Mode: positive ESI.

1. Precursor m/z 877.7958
main peaks [above 20% of base peak]: m/z 597.4855 [C34H65N2O6+]	575.5029 [C37H67O4+]	595.4702 [C34H63N2O6+]	623.5016 [C36H67N2O6+]	601.5190	573.4893	95.0853 [C7H11+]	578.5112	577.5040	621.4836	576.4958
other peaks [below 20%]: m/z 579.5156	135.1167 [C10H15+]	109.1011 [C8H13+]	605.5352
Interpretation: Ion formula C54H105N2O6+; adduct and structure open. This ion alone may not settle the call. Retention time: 721 s. Collision energy 35.

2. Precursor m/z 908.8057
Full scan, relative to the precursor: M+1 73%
main peaks [above 20% of base peak]: m/z 561.5247 [C37H69O3+]	611.5394 [C41H71O3+]	649.5208
other peaks [below 20%]: m/z 587.5395 [C39H71O3+]	903.3898	95.0854 [C7H11+]	295.2425 [C22H31+]	205.2017	280.1000	885.6877	369.8667	273.0566	209.7729	310.7975	296.0605	121.1010 [C9H13+]	225.9661	133.0860	328.7947	289.2271	132.8218	171.1789	209.1598	93.0697 [C7H9+]	159.1158	206.2190	157.1117	100.9761
Interpretation: Ion C59H106NO5+, likely [M+NH4]+ of C59H102O5; structure open. Class: Glycerolipids. Retention time: 754 s. Collision energy 35.

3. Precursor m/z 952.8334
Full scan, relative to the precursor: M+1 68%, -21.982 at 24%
main peaks [above 20% of base peak]: m/z 653.5512 [C43H73O4+]	603.5352 [C39H71O4+]
other peaks [below 20%]: m/z 315.2690 [C22H35O+]	339.2904 [C21H39O3+]	95.0856 [C7H11+]	121.1014 [C9H13+]	265.2530 [C18H33O+]	297.2582 [C22H33+]	935.8054 [C61H107O6+ (NH3 lost)]	135.1171 [C10H15+]	105.0700 [C8H9+]	109.1013 [C8H13+]	119.0857 [C9H11+]	203.1797 [C15H23+]	133.1014	217.1956	107.0856	371.2958	131.0857	145.1014	97.1013	147.1171	149.1327	601.5192	655.5657	247.2429	123.1170	185.1328
Interpretation: Lipid: TG 58:6 (C61H106O6, [M+NH4]+). Only the total of carbons and double bonds is known. Retention time: 758 s. Collision energy 35.

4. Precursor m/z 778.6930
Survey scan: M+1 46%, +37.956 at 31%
main peaks [above 20% of base peak]: m/z 479.4103 [C30H55O4+]	507.4412 [C32H59O4+]	519.4413 [C33H59O4+]	481.4258 [C30H57O4+]	561.4880 [C36H65O4+]	535.4725 [C34H63O4+]	493.4258 [C31H57O4+]	533.4567 [C34H61O4+]	505.4261 [C32H57O4+]	95.0853 [C7H11+]	575.5037 [C37H67O4+]	563.5044 [C36H67O4+]	521.4568 [C33H61O4+]	547.4723 [C35H63O4+]
other peaks [below 20%]: m/z 109.1010 [C8H13+]	133.0857	89.0595	549.4888 [C35H65O4+]	589.5199 [C38H69O4+]	603.5348 [C39H71O4+]	121.1011 [C9H13+]	97.1010 [C7H13+]	135.1166 [C10H15+]	123.1167 [C9H15+]	491.4095 [C31H55O4+]	93.0697 [C7H9+]	263.2364 [C18H31O+]	85.1011 [C6H13+]
Interpretation: triacylglycerol; TG 45:2; C48H88O6; [M+NH4]+. Retention time: 675 s. Collision energy 35.

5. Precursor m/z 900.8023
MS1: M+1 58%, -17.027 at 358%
main peaks [above 20% of base peak]: m/z 601.5201 [C39H69O4+]	599.5037 [C39H67O4+]	883.7733 [C57H103O6+ (NH3 lost)]	618.5198 [C39H70O5+•]	605.5510 [C39H73O4+]	261.2215 [C18H29O+]	603.5353 [C39H71O4+]	865.7620 [C57H101O5+ (H2O + NH3 lost)]	95.0855 [C7H11+]	604.5408 [C39H72O4+•]	121.1008 [C9H13+]
other peaks [below 20%]: m/z 618.4709 [C37H64NO6+]	339.2909 [C24H37N+•]	243.2116 [C18H27+]	109.1011 [C8H13+]	97.1012 [C7H13+]	522.6548	406.9041	763.1727	425.9046	695.1749	411.2750 [C23H39O6+]	442.8994	265.2524 [C18H33O+]	119.0853 [C9H11+]	95.0489 [C6H7O+]	170.8765	153.8437
Interpretation: Level 3: TG 54:4 | C57H102O6 | [M+NH4]+. Retention time: 658 s. Collision energy 35.

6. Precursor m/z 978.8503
main peaks [above 20% of base peak]: m/z 679.5663 [C45H75O4+]	629.5504 [C41H73O4+]	893.7553	681.5833 [C45H77O4+]	603.5356 [C39H71O4+]	961.8234 [C63H109O6+ (NH3 lost)]	653.5564	601.5205 [C39H69O4+]
other peaks [below 20%]: m/z 830.7186	121.1008 [C9H13+]	955.0957	812.4310	704.3574	313.2299	273.1681	107.0855 [C8H11+]	155.8081	142.9655	119.0853 [C9H11+]	161.0446 [C6H9O5+]	116.1073	121.0819
Interpretation: Ion formula C63H112NO6+; adduct and structure open. Class: Glycerolipids. Retention time: 759 s. Collision energy 35.

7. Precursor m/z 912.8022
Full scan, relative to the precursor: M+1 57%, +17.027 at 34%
main peaks [above 20% of base peak]: m/z 615.5348 [C40H71O4+]	613.5191 [C40H69O4+]	599.5039 [C39H67O4+]	589.5196 [C38H69O4+]	601.5186 [C39H69O4+]
other peaks [below 20%]: m/z 95.0853 [C7H11+]	627.5349 [C41H71O4+]	895.7750 [C58H103O6+ (NH3 lost)]	121.1010 [C9H13+]	617.5513 [C40H73O4+]	109.1010 [C8H13+]	603.5345 [C39H71O4+]	93.0697 [C7H9+]	339.2897 [C21H39O3+]	263.2371 [C18H31O+]	135.1166 [C10H15+]	107.0853 [C8H11+]	97.1009 [C7H13+]	265.2716	264.2684 [C18H34N+]	625.5182 [C41H69O4+]	119.0853 [C9H11+]	337.2739 [C21H37O3+]	149.1325 [C11H17+]	123.1166	563.5054	641.5511	245.2264
Interpretation: Level 3: TG 55:5 | C58H102O6 | [M+NH4]+. Retention time: 738 s. Collision energy 35.

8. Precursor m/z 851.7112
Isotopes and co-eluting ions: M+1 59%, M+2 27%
main peaks [above 20% of base peak]: m/z 851.7104 [C53H96NaO6+ precursor]
other peaks [below 20%]: m/z 571.4699	549.4889 [C35H65O4+]	569.4536 [C35H62NaO4+]	597.4865	547.4724 [C35H63O4+]	595.4708 [C37H64NaO4+]	575.5026	95.0854 [C7H11+]	623.5018 [C39H68NaO4+]	552.4962	601.5168	135.1171 [C10H15+]	573.4896 [C37H65O4+]	237.2210 [C16H29O+]	551.4904	553.5020	121.1011 [C9H13+]
Interpretation: Ion C53H96NaO6+, likely [M+Na]+ of C53H96O6; structure open. Class: Glycerolipids. Retention time: 720 s. Collision energy 35.

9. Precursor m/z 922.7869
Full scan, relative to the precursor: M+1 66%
main peaks [above 20% of base peak]: m/z 601.5195 [C39H69O4+]	625.5198 [C41H69O4+]	575.5038 [C37H67O4+]	623.5040 [C41H67O4+]	649.5198 [C43H69O4+]
other peaks [below 20%]: m/z 95.0856 [C7H11+]	337.2744 [C21H37O3+]	339.2904 [C21H39O3+]	203.1798 [C15H23+]	287.2375 [C20H31O+]	119.0857 [C9H11+]	109.1013 [C8H13+]	269.2270 [C20H29+]	313.2534 [C22H33O+]	105.0700 [C8H9+]	133.1014	121.1014 [C9H13+]	905.7595 [C59H101O6+ (NH3 lost)]	651.5351 [C43H71O4+]	135.1171 [C10H15+]	131.0857 [C10H11+]	201.1641 [C15H21+]	117.0700 [C9H9+]	107.0857 [C8H11+]	145.1014 [C11H13+]	161.1328 [C12H17+]	123.1170 [C9H15+]	263.2375 [C18H31O+]
Interpretation: Level 3: TG 56:7 | C59H100O6 | [M+NH4]+. Retention time: 712 s. Collision energy 35.

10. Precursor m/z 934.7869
main peaks [above 20% of base peak]: m/z 589.5193 [C38H69O4+]	497.3998 [C33H53O3+]	934.7910 [C60H104NO6+ precursor]	876.7073 [C56H94NO6+ (C4H10 lost)]	311.2937 [C20H39O2+]	693.9514	575.7051	384.1486
other peaks [below 20%]: m/z 331.7892	566.4165	826.6625	406.2542 [C30H32N+]	283.2632 [C18H35O2+]	95.0854 [C7H11+]	174.0495	130.8236	107.1098	113.0937
Interpretation: Ion formula C60H104NO6+; adduct and structure open. Class: Glycerolipids. Retention time: 710 s. Collision energy 35.

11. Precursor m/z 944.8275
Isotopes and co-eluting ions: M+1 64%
main peaks [above 20% of base peak]: m/z 617.5146 [C39H69O5+]	909.7897 [C59H105O6+ (H2O + NH3 lost)]	599.5040 [C39H67O4+]	627.5353 [C41H71O4+]	631.5672 [C41H75O4+]	603.5353 [C39H71O4+]	605.5503 [C39H73O4+]	261.2214 [C18H29O+]	615.4983 [C39H67O5+]	601.5184 [C39H69O4+]
other peaks [below 20%]: m/z 95.0853 [C7H11+]	944.8282 [C59H110NO7+ precursor]	243.2107 [C18H27+]	277.2164 [C18H29O2+]	121.1011 [C9H13+]	607.5590	135.1166 [C10H15+]	109.1010 [C8H13+]	891.7766 [C59H103O5+ (2 H2O + NH3 lost)]	339.2904 [C21H39O3+]	619.5300 [C39H71O5+]	577.5193 [C37H69O4+]	179.1433 [C12H19O+]	131.0854 [C10H11+]	606.5532	625.5181	317.2473 [C21H33O2+]	163.1483 [C12H19+]
Interpretation: Tentative composition C59H110NO7+. Retention time: 664 s. Collision energy 35.

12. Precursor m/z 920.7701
main peaks [above 20% of base peak]: m/z 599.5043 [C39H67O4+]	605.5433	603.5286	621.5374	623.5041 [C41H67O4+]	604.5392	620.5334	601.5208 [C39H69O4+]	602.5240	95.0854 [C7H11+]
other peaks [below 20%]: m/z 619.5276 [C39H71O5+]	337.2742 [C21H37O3+]	269.2264 [C20H29+]	625.5211 [C41H69O4+]	203.1794 [C15H23+]	109.1011 [C8H13+]	121.1012 [C9H13+]	287.2378 [C20H31O+]	577.5183 [C37H69O4+]	494.3940	119.0856 [C9H11+]	478.3985	93.0699 [C7H9+]	495.3985 [C37H51+]	135.1170 [C10H15+]	573.4886 [C37H65O4+]	133.1013	263.2368 [C18H31O+]
Interpretation: Tentative composition C59H102NO6+. Retention time: 689 s. Collision energy 35.

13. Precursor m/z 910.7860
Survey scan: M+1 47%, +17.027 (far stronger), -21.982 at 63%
main peaks [above 20% of base peak]: m/z 589.5198 [C38H69O4+]	563.5039 [C36H67O4+]	611.5032 [C40H67O4+]	625.5195 [C41H69O4+]
other peaks [below 20%]: m/z 651.5363 [C43H71O4+]	95.0855 [C7H11+]	637.5197 [C42H69O4+]	339.2908 [C24H37N+•]	287.2369 [C20H31O+]	325.2746 [C20H37O3+]	121.1010 [C9H13+]	109.1012 [C8H13+]	269.2268 [C20H29+]	613.5185 [C40H69O4+]	93.0699 [C7H9+]	105.0698 [C8H9+]	135.1170 [C10H15+]	313.2532 [C22H33O+]	893.7541	623.5075	131.0857 [C10H11+]	133.1012	852.7134	119.0856 [C9H11+]	203.1795 [C15H23+]	149.1324 [C11H17+]	97.1012 [C7H13+]	201.1639 [C15H21+]
Interpretation: Level 3: TG 55:6 | C58H100O6 | [M+NH4]+. Retention time: 724 s. Collision energy 35.

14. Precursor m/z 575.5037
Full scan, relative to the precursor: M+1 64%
main peaks [above 20% of base peak]: m/z 575.5029 [C37H67O4+ precursor]
other peaks [below 20%]: m/z 81.0698 [C6H9+]	95.0853 [C7H11+]	83.0854 [C6H11+]	93.0697 [C7H9+]	121.1014 [C9H13+]	109.1010 [C8H13+]	135.1170 [C10H15+]	97.1011 [C7H13+]	107.0856 [C8H11+]	85.1013 [C6H13+]	167.0815	149.1328 [C11H17+]	90.0049	204.9397	198.7843	325.3470 [C22H45O+]	214.8492	85.9106
Interpretation: Ion formula C37H67O4+; adduct and structure open. Class: Glycerolipids. Retention time: 719 s. Collision energy 35.

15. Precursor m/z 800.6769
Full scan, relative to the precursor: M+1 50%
main peaks [above 20% of base peak]: m/z 577.5196 [C37H69O4+]	161.1327 [C12H17+]	527.4103 [C34H55O4+]	501.3951 [C32H53O4+]
other peaks [below 20%]: m/z 95.0856 [C7H11+]	264.2696	119.0857	265.2530	109.1013
Interpretation: Tentative composition C50H90NO6+. Retention time: 662 s. Collision energy 35.

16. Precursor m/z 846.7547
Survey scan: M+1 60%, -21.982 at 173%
main peaks [above 20% of base peak]: m/z 575.5032 [C37H67O4+]	547.4732 [C35H63O4+]	549.4878 [C35H65O4+]	573.4880 [C37H65O4+]	601.5195 [C39H69O4+]
other peaks [below 20%]: m/z 603.5372	95.0854 [C7H11+]	121.1012 [C9H13+]	846.7494 [C53H100NO6+ precursor]	283.2639 [C18H35O2+]	93.0699 [C7H9+]	589.2392	845.0853	109.1012 [C8H13+]	434.1737	620.8322	97.1010 [C7H13+]	123.1168 [C9H15+]	153.9882	119.8958	100.8694
Interpretation: Ion C53H100NO6+, likely [M+NH4]+ of C53H96O6; structure open. Class: Glycerolipids. Retention time: 760 s. Collision energy 35.

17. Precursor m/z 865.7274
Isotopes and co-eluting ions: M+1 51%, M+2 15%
main peaks [above 20% of base peak]: m/z 865.7257 [C54H98NaO6+ precursor]
other peaks [below 20%]: m/z 585.4858	583.4700	561.4871	563.5039 [C36H67O4+]	597.4872	611.5014	623.5010 [C39H68NaO4+]	95.0853 [C7H11+]	575.5034 [C37H67O4+]	601.5201 [C39H69O4+]	589.5198 [C38H69O4+]	133.0859
Interpretation: Ion C54H98NaO6+, likely [M+Na]+ of C54H98O6; structure open. Class: Glycerolipids. Retention time: 733 s. Collision energy 35.

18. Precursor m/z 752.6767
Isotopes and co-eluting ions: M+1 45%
main peaks [above 20% of base peak]: m/z 535.4726 [C34H63O4+]	453.3948 [C28H53O4+]	507.4416 [C32H59O4+]	479.4106 [C30H55O4+]	493.4265 [C31H57O4+]	481.4258 [C30H57O4+]	521.4580 [C33H61O4+]	563.5039 [C36H67O4+]	467.4109 [C29H55O4+]	577.5197 [C37H69O4+]	95.0854 [C7H11+]	509.4578 [C32H61O4+]	109.1011 [C8H13+]	549.4880 [C35H65O4+]	227.2009 [C14H27O2+]
other peaks [below 20%]: m/z 369.3528 [C27H45+]	537.4887 [C34H65O4+]	85.1011 [C6H13+]	123.1167 [C9H15+]	495.4421 [C31H59O4+]	97.1012 [C7H13+]	465.3930 [C29H53O4+]	121.1010 [C9H13+]	591.5383	111.1169 [C8H15+]	711.3759	265.2524 [C18H33O+]	135.1165 [C10H15+]
Interpretation: Level 3: TG 43:1 | C46H86O6 | [M+NH4]+. Retention time: 673 s. Collision energy 35.

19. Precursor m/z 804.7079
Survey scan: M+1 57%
main peaks [above 20% of base peak]: m/z 507.4414 [C32H59O4+]	505.4262 [C32H57O4+]	533.4572 [C34H61O4+]	519.4415 [C33H59O4+]	561.4885 [C36H65O4+]	545.4569 [C35H61O4+]	587.5036 [C38H67O4+]
other peaks [below 20%]: m/z 95.0854 [C7H11+]	547.4725 [C35H63O4+]	573.4879 [C37H65O4+]	601.5195 [C39H69O4+]	121.1011 [C9H13+]	109.1010 [C8H13+]	589.5194 [C38H69O4+]	575.5042 [C37H67O4+]	559.4727 [C36H63O4+]	135.1168 [C10H15+]	531.4406 [C34H59O4+]	263.2373 [C18H31O+]	123.1167 [C9H15+]	93.0697 [C7H9+]	107.0855 [C8H11+]	97.1010 [C7H13+]	133.0858	149.1324 [C11H17+]	89.0596	521.4577	507.3979
Interpretation: Level 3: TG 47:3 | C50H90O6 | [M+NH4]+. Retention time: 676 s. Collision energy 35.

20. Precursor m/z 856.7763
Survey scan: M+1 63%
main peaks [above 20% of base peak]: m/z 599.5040 [C39H67O4+]	573.4883 [C37H65O4+]
other peaks [below 20%]: m/z 95.0854 [C7H11+]	109.1010 [C8H13+]	93.0697	240.2694	123.1168	263.2372	121.1012	575.5048	601.5181	107.0853	91.0542	133.1011	319.2615	135.1168
Interpretation: Ion C55H102NO5+, likely [M+NH4]+ of C55H98O5; structure open. Class: Glycerolipids. Retention time: 757 s. Collision energy 35.

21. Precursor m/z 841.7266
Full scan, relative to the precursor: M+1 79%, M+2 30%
main peaks [above 20% of base peak]: m/z 841.7258 [C52H98NaO6+ precursor]
other peaks [below 20%]: m/z 563.5034 [C36H67O4+]	585.4857 [C36H66NaO4+]	559.4704	537.4878 [C34H65O4+]	599.5013 [C37H68NaO4+]	577.5190 [C37H69O4+]	227.2007 [C14H27O2+]	95.0855 [C7H11+]
Interpretation: Ion C52H98NaO6+, likely [M+Na]+ of C52H98O6; structure open. Class: Glycerolipids. Retention time: 760 s. Collision energy 35.

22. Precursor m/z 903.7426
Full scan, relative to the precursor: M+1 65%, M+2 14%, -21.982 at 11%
main peaks [above 20% of base peak]: m/z 903.7415 [C57H100NaO6+ precursor]
other peaks [below 20%]: m/z 623.5013	621.4866	601.5213 [C39H69O4+]	95.0853 [C7H11+]	604.5308	801.1510	123.1168 [C9H15+]	109.1011 [C8H13+]	589.2123	599.5016	511.3084	330.7595	167.1427 [C11H19O+]	362.9610	223.1872	187.1787	175.1472 [C13H19+]	161.8748	159.8508	173.0076 [C6H5O6+]	149.9746	121.1083	117.8615
Interpretation: Tentative composition C57H100NaO6+. Retention time: 722 s. Collision energy 35.

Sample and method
Organism or sample type: Homo sapiens
Mass spectrometer: Obitrap ID-X Tribrid
Study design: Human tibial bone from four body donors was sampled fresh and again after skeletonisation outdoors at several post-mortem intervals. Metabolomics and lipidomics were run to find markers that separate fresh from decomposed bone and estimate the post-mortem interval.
Run details: method: reversed-phase C18, positive ESI, lipidomics; decomposition stage: Fresh; clinical group: deceased body donor; material: tibial bone; time: 2-10 days (fresh, pre-placement)
Project: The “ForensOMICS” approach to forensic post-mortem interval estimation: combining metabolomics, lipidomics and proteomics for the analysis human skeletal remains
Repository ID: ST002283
